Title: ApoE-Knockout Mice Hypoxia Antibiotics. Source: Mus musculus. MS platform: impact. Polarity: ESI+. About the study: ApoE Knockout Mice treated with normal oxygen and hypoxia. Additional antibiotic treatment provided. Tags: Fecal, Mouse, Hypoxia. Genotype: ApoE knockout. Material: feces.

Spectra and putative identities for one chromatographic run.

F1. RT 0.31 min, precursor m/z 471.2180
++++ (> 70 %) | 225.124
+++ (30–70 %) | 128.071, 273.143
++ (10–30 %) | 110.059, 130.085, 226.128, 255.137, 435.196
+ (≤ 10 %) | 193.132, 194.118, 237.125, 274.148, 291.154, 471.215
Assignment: Ion formula C18H35N2O12+; adduct and structure open.
Peaks: 128.071 = C6H10NO2+ | 130.085 = C6H12NO2+ | 225.124 = C11H17N2O3+ | 255.137 = C17H19O2+ | 273.143 = C12H21N2O5+ loss of C6H14O7 | 291.154 = C12H23N2O6+ loss of C6H12O6 | 435.196 = C18H31N2O10+ loss of 2 H2O | 471.215 = precursor

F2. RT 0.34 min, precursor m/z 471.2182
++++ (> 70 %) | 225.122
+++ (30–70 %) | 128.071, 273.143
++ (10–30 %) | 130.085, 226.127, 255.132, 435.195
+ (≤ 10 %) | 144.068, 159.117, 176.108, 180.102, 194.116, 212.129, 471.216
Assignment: Ion formula C18H35N2O12+; adduct and structure open.
Peaks: 128.071 = C6H10NO2+ | 130.085 = C6H12NO2+ | 159.117 = C12H15+ | 180.102 = C10H14NO2+ | 194.116 = C11H16NO2+ | 212.129 = C11H18NO3+ | 225.122 = C11H17N2O3+ | 273.143 = C12H21N2O5+ loss of C6H14O7 | 435.195 = C18H31N2O10+ loss of 2 H2O | 471.216 = precursor

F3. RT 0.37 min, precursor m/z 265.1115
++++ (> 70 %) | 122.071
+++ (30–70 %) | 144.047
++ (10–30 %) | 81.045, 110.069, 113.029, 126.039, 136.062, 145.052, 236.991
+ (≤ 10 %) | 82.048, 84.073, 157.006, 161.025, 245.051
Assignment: Ion formula C12H17N4OS+; adduct and structure open. Class: Diazines.
Peaks: 81.045 = C4H5N2+ loss of C8H12N2OS | 122.071 = C6H8N3+ loss of C6H9NOS | 136.062 = C7H8N2O+• | 144.047 = C6H10NOS+ loss of C6H7N3 | 145.052 = C9H7NO+•

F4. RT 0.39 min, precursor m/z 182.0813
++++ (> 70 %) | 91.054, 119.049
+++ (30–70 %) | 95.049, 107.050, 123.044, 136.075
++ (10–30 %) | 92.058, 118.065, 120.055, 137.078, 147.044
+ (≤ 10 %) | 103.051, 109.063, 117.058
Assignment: C9H11NO3, [M+H]+: Tyrosine or an isomer (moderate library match). Oc1ccc(CC(N)C(=O)O)cc1. Compound class: Organic acids and derivatives / Carboxylic acids and derivatives.
Peaks: 91.054 = C7H7+ loss of C2H5NO3 | 95.049 = C6H7O+ loss of C3H5NO2 | 107.050 = C7H7O+ loss of C2H5NO2 | 119.049 = C8H7O+ loss of CH5NO2 | 123.044 = C7H7O2+ loss of C2H5NO | 136.075 = C8H10NO+ loss of CH2O2 | 147.044 = C9H7O2+ loss of H2O + NH3

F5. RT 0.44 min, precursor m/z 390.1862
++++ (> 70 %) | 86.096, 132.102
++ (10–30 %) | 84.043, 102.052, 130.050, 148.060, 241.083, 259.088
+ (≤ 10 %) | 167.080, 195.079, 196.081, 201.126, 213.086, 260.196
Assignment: Ion C16H28N3O8+, likely [M+H]+ of C16H27N3O8; structure open. Class: Polypeptides.
Possible structures for C16H27N3O8 [M+H]+ (probability): Glu-Glu-Ile, CCC(C)C(NC(=O)C(CCC(=O)O)NC(=O)C(N)CCC(=O)O)C(=O)O 0.13 | Glu-Glu-Leu, CC(C)CC(NC(=O)C(CCC(=O)O)NC(=O)C(N)CCC(=O)O)C(=O)O 0.09 | something else 0.78
Peaks: 84.043 = C4H6NO+ | 86.096 = C5H12N+ | 130.050 = C5H8NO3+ | 132.102 = C6H14NO2+ | 148.060 = C5H10NO4+ | 167.080 = C8H11N2O2+ | 195.079 = C14H11O+ loss of C2H17N3O7 | 196.081 = C6H14NO6+ loss of C10H14N2O2 | 213.086 = C9H13N2O4+ loss of C7H15NO4 | 241.083 = C13H11N3O2+• | 260.196 = C12H26N3O3+ loss of C4H2O5

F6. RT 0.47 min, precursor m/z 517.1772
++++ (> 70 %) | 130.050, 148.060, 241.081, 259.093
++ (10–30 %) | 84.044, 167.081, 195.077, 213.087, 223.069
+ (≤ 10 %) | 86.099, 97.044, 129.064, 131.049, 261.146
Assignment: Ion formula C20H29N4O12+; adduct and structure open. Class: Carboxylic acids and derivatives.
Peaks: 84.044 = C4H6NO+ | 130.050 = C5H8NO3+ | 131.049 = C9H7O+ | 148.060 = C5H10NO4+ | 167.081 = C8H11N2O2+ | 195.077 = C9H11N2O3+ | 213.087 = C9H13N2O4+ | 241.081 = C10H13N2O5+ | 259.093 = C10H15N2O6+

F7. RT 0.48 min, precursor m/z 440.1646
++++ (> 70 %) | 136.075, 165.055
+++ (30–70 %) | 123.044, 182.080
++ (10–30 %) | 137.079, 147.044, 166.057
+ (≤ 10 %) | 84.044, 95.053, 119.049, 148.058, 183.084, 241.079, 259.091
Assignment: Ion C19H26N3O9+, likely [M+H]+ of C19H25N3O9; structure open. Class: Carboxylic acids and derivatives.
Possible structures for C19H25N3O9 [M+H]+ (probability): Glu-Glu-Tyr, NC(CCC(=O)O)C(=O)NC(CCC(=O)O)C(=O)NC(Cc1ccc(O)cc1)C(=O)O 0.30 | something else 0.70
Peaks: 84.044 = C4H6NO+ | 119.049 = C8H7O+ | 123.044 = C7H7O2+ | 136.075 = C8H10NO+ | 147.044 = C9H7O2+ | 165.055 = C9H9O3+ | 182.080 = C9H12NO3+ | 259.091 = C10H15N2O6+ loss of C9H11NO3

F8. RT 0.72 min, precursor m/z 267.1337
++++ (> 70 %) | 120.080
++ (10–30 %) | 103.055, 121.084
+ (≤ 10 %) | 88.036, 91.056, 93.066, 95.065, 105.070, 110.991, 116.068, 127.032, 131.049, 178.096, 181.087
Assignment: Ion C13H19N2O4+, likely [M+H]+ of C13H18N2O4; structure open. Class: Carboxylic acids and derivatives.
Peaks: 93.066 = C2H9N2O2+ loss of C11H10O2 | 105.070 = C8H9+ loss of C5H10N2O4 | 120.080 = C8H10N+ loss of C5H9NO4 | 131.049 = C9H7O+ loss of C4H12N2O3

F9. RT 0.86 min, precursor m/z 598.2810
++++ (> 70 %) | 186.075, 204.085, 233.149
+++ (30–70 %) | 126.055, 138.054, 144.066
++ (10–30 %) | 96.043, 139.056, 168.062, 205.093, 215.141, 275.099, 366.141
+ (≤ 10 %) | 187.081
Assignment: Ion C24H44N3O14+, likely [M+H]+ of C24H43N3O14; structure open. Class: Organooxygen compounds.
Possible structures for C24H43N3O14 [M+H]+ (probability): CCC(C)C(NC(=O)C(N)C(C)OC1OC(CO)C(O)C(OC2OC(CO)C(O)C(O)C2O)C1NC(C)=O)C(=O)O (in silico) 0.08 | CC(=O)NC1C(OC(C)C(N)C(=O)NC(CC(C)C)C(=O)O)OC(CO)C(O)C1OC1OC(CO)C(O)C(O)C1O (in silico) 0.04 | something else 0.88
Peaks: 96.043 = C5H6NO+ | 126.055 = C6H8NO2+ | 138.054 = C7H8NO2+ | 144.066 = C6H10NO3+ | 168.062 = C3H10N3O5+ | 186.075 = C8H12NO4+ | 204.085 = C8H14NO5+ | 233.149 = C10H21N2O4+ | 275.099 = C11H17NO7+•

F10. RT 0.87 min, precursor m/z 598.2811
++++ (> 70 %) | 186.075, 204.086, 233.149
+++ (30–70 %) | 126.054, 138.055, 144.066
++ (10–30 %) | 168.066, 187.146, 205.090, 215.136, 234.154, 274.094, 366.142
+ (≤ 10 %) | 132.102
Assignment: Ion C24H44N3O14+, likely [M+H]+ of C24H43N3O14; structure open. Class: Organooxygen compounds.
Possible structures for C24H43N3O14 [M+H]+ (probability): CCC(C)C(NC(=O)C(N)C(C)OC1OC(CO)C(O)C(OC2OC(CO)C(O)C(O)C2O)C1NC(C)=O)C(=O)O (in silico) 0.08 | CC(=O)NC1C(OC(C)C(N)C(=O)NC(CC(C)C)C(=O)O)OC(CO)C(O)C1OC1OC(CO)C(O)C(O)C1O (in silico) 0.04 | something else 0.88
Peaks: 126.054 = C6H8NO2+ | 132.102 = C6H14NO2+ | 138.055 = C7H8NO2+ | 186.075 = C8H12NO4+ | 204.086 = C8H14NO5+ | 233.149 = C10H21N2O4+ | 274.094 = C14H14N2O4+•

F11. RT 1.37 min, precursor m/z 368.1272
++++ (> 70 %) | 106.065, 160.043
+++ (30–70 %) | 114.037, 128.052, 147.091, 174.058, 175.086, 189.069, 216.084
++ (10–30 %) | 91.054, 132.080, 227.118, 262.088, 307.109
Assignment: Ion C16H22N3O5S+, likely [M+H]+ of C16H21N3O5S; structure open. Class: Carboxylic acids and derivatives.
Possible structures for C16H21N3O5S [M+H]+ (probability): CC1(C)SC(C(NC(=O)C(N)c2ccccc2)C(=O)O)NC1C(=O)O 0.48 | something else 0.52
Peaks: 91.054 = C7H7+ | 106.065 = C7H8N+ | 114.037 = C5H8NS+ | 128.052 = C6H10NS+ | 132.080 = C9H10N+ | 147.091 = C9H11N2+ | 160.043 = C6H10NO2S+ | 174.058 = C7H12NO2S+ loss of C9H10N2O3 | 175.086 = C10H11N2O+ loss of C6H11NO4S | 216.084 = C13H14NS+ loss of C3H8N2O5 | 227.118 = C14H15N2O+ loss of C2H7NO4S | 262.088 = C14H16NO2S+ loss of C2H6N2O3 | 307.109 = C15H19N2O3S+ loss of CH3NO2

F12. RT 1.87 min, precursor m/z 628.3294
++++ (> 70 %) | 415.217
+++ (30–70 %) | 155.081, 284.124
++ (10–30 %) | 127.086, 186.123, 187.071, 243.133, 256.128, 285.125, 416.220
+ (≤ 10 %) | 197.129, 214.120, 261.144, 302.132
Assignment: Ion C27H46N7O10+, likely [M+H]+ of C27H45N7O10; structure open.
Possible structures for C27H45N7O10 [M+H]+ (probability): CCC(C)C(NC(=O)C(CCC(=O)O)NC(=O)CNC(=O)C1CCCN1C(=O)C(NC(=O)C(N)CC(N)=O)C(C)C)C(=O)O (in silico) 0.08 | CC(C)CC(NC(=O)C(CCC(=O)O)NC(=O)CNC(=O)C1CCCN1C(=O)C(NC(=O)C(N)CC(N)=O)C(C)C)C(=O)O (in silico) 0.03 | something else 0.89
Peaks: 127.086 = C6H11N2O+ | 155.081 = C7H11N2O2+ | 186.123 = C8H16N3O2+ | 197.129 = C10H17N2O2+ | 256.128 = C11H18N3O4+ | 415.217 = C18H31N4O7+

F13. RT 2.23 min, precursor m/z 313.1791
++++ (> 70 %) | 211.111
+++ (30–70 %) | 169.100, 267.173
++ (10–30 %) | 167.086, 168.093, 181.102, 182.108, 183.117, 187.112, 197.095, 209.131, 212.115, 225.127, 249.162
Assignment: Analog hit: 9-hydroxy-1,4a-dimethyl-7-propan-2-yl-2,3,4,9,10,10a-hexahydrophenanthrene-1-carboxylic acid | CC(C)c1ccc2c(c1)C(O)CC1C(C)(C(=O)O)CCCC21C | [M+H-H2O]+ | delta +13.9793 | +O -H2. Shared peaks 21, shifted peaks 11. That gives C20H25O3+. Treat the relationship as a lead only.
Peaks: 167.086 = C13H11+ loss of C7H14O3 | 168.093 = C13H12+• | 169.100 = C13H13+ loss of C7H12O3 | 181.102 = C14H13+ loss of C6H12O3 | 182.108 = C14H14+• | 183.117 = C14H15+ loss of C6H10O3 | 197.095 = C14H13O+ loss of C6H12O2 | 209.131 = C16H17+ loss of C4H8O3 | 211.111 = C15H15O+ loss of C5H10O2 | 225.127 = C16H17O+ loss of C4H8O2 | 267.173 = C19H23O+ loss of CH2O2

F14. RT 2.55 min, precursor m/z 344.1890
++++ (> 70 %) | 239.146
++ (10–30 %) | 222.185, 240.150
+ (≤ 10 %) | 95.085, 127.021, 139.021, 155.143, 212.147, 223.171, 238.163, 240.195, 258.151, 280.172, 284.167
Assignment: Ion formula probably C17H30NO4S+.
Peaks: 139.021 = C7H7OS+ | 155.143 = C10H19O+ loss of C7H11NO3S | 222.185 = C14H24NO+ loss of C3H6O3S | 238.163 = C14H24NS+ loss of C3H6O4 | 239.146 = C14H23OS+ loss of C3H7NO3 | 240.195 = C14H26NO2+ loss of C3H4O2S | 280.172 = C16H26NOS+ loss of CH2O2 + H2O

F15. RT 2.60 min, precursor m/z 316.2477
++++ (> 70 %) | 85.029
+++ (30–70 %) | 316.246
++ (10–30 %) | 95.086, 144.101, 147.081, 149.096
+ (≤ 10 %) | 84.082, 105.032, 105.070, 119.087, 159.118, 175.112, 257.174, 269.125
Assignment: Fragments are those of a acylcarnitine. Mass fits CAR 10:0, C17H33NO4, as [M+H]+.
Peaks: 85.029 = C4H5O2+ | 95.086 = C7H11+ | 105.070 = C8H9+ | 144.101 = C7H14NO2+ loss of C10H20O2 | 147.081 = C10H11O+ loss of C7H23NO3 | 149.096 = C10H13O+ loss of C7H21NO3 | 257.174 = C14H25O4+ loss of C3H9N | 316.246 = precursor

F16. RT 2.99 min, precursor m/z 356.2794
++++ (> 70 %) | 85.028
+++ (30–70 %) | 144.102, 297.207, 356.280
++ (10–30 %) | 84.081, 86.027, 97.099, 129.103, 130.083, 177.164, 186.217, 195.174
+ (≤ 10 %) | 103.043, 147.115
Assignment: Fragments are those of a acylcarnitine. Mass fits CAR 13:1, C20H37NO4, as [M+H]+. Double-bond position and branching are not determined.
Peaks: 84.081 = C5H10N+ | 85.028 = C4H5O2+ | 144.102 = C7H14NO2+ | 177.164 = C13H21+ loss of C7H17NO4 | 195.174 = C13H23O+ loss of C7H15NO3 | 356.280 = precursor

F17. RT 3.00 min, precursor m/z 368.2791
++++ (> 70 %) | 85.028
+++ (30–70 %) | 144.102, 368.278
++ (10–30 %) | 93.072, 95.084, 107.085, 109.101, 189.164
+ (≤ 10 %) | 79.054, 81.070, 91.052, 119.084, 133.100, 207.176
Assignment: [M+H]+ of CAR 14:2, C21H37NO4 (rule-based lipid annotation).
Peaks: 79.054 = C6H7+ | 81.070 = C6H9+ | 85.028 = C4H5O2+ | 95.084 = C7H11+ | 107.085 = C8H11+ | 109.101 = C8H13+ | 144.102 = C7H14NO2+ | 368.278 = precursor

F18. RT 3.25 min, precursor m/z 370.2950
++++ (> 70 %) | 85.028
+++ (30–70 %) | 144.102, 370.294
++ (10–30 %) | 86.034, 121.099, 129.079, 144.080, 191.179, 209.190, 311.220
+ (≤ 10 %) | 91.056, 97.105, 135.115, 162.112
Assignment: Lipid: CAR 14:1 (C21H39NO4, [M+H]+).
Peaks: 85.028 = C4H5O2+ | 144.080 = C10H10N+ | 144.102 = C7H14NO2+ | 162.112 = C7H16NO3+ | 191.179 = C14H23+ loss of C7H17NO4 | 209.190 = C14H25O+ loss of C7H15NO3 | 311.220 = C18H31O4+ loss of C3H9N | 370.294 = precursor

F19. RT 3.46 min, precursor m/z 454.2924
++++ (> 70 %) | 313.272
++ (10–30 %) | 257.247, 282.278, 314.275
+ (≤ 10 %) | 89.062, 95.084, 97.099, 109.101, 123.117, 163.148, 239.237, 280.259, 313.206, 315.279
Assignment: [M+H]+ of LPE 16:0, C21H44NO7P (rule-based lipid annotation).
Peaks: 95.084 = C7H11+ | 109.101 = C8H13+ | 123.117 = C9H15+ | 239.237 = C16H31O+ | 257.247 = C16H33O2+ loss of C5H12NO5P | 282.278 = C18H36NO+ loss of C3H9O6P | 313.272 = C19H37O3+ loss of C2H8NO4P

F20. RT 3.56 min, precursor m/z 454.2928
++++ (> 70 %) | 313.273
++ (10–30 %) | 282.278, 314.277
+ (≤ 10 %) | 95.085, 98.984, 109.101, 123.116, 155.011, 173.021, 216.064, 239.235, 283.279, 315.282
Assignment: Level 3: LPE 16:0 | C21H44NO7P | [M+H]+. Branching and the place of the chain on the backbone are not determined.
Peaks: 95.085 = C7H11+ | 98.984 = H4O4P+ | 282.278 = C18H36NO+ loss of C3H9O6P | 313.273 = C19H37O3+ loss of C2H8NO4P
